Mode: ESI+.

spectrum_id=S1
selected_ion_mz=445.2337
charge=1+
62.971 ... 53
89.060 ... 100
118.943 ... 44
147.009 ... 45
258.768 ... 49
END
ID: No confident match or formula. Retention 0.6 min.

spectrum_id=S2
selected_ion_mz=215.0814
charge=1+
96.044 ... 22 = C5H6NO+
115.054 ... 4 = C9H7+
120.044 ... 25 = C7H6NO+ (C5H5NO lost)
130.065 ... 3 = C9H8N+ (C3H3NO2 lost)
132.081 ... 3 = C9H10N+ (C3HNO2 lost)
133.052 ... 3
134.060 ... 2 = C8H8NO+ (C4H3NO lost)
142.065 ... 7 = C10H8N+ (C2H3NO2 lost)
146.060 ... 6 = C9H8NO+ (C3H3NO lost)
159.091 ... 6 = C10H11N2+ (C2O2 lost)
160.075 ... 10 = C10H10NO+ (C2HNO lost)
170.060 ... 22 = C11H8NO+ (CH3NO lost)
172.063 ... 2
173.071 ... 3 = C10H9N2O+ (C2H2O lost)
187.086 ... 50 = C11H11N2O+ (CO lost)
198.055 ... 17 = C12H8NO2+ (NH3 lost)
215.081 ... 100 = precursor
END
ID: C12H11N2O2+; most likely C12H10N2O2 as [M+H]+. No structure assigned. Retention 0.6 min.
Chance of each structure for C12H10N2O2 [M+H]+: 0.19 2-amino-4,4a-dihydrophenoxazin-3-one, NC1=CC2=Nc3ccccc3OC2CC1=O; 0.12 3-amino-1,10-dihydrophenoxazin-2-one, NC1=CC2=C(CC1=O)Nc1ccccc1O2; 0.06 3-amino-10H-phenoxazin-1-ol, Nc1cc(O)c2c(c1)Oc1ccccc1N2; 0.05 O=C1CCC(=Cc2nc3ccccc3o2)N1 (in silico); 0.58 something else

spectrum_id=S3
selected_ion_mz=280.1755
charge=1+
73.065 ... 100 = C4H9O+
172.039 ... 14
218.080 ... 3
END
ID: Composition C12H26NO6+; not identified further. Retention 0.6 min.

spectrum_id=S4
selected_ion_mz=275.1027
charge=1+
83.013 ... 3
120.044 ... 7 = C7H6NO+
128.034 ... 10 = C5H6NO3+
130.065 ... 11 = C9H8N+
132.044 ... 5 = C8H6NO+
133.052 ... 15 = C8H7NO+•
138.018 ... 7 = C6H4NO3+
146.060 ... 18 = C9H8NO+
156.065 ... 4
158.060 ... 8 = C10H8NO+
173.071 ... 43 = C10H9N2O+
174.055 ... 100 = C10H8NO2+
200.057 ... 5
201.065 ... 54 = C11H9N2O2+ (C3H6O2 lost)
229.060 ... 68 = C12H9N2O3+ (C2H6O lost)
247.071 ... 4
257.107 ... 3
275.102 ... 37 = precursor
END
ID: C14H15N2O4+; most likely C14H14N2O4 as [M+H]+. No structure assigned. Retention 0.6 min.

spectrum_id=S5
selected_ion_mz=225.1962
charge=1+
68.099 ... 3
83.086 ... 17 = C6H11+ (piece *C1CCCCC1)
89.984 ... 3
100.112 ... 48 = C6H14N+ (piece *NC1CCCCC1)
106.044 ... 3
108.072 ... 3
110.138 ... 3
143.117 ... 16 = C7H15N2O+ (piece *NC(=O)NC1CCCCC1)
225.196 ... 100 = precursor
END
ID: Dicyclohexylurea, O=C(NC1CCCCC1)NC1CCCCC1; C13H24N2O, [M+H]+. No standard was run. Retention 0.6 min.
Chance of each structure for C13H24N2O [M+H]+: 0.96 Dicyclohexylurea, O=C(NC1CCCCC1)NC1CCCCC1; 0.04 something else

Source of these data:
Instrument: Thermo Fusion
This injection: method: positive ion mode; run type: standard; material: metabolite standards
Study: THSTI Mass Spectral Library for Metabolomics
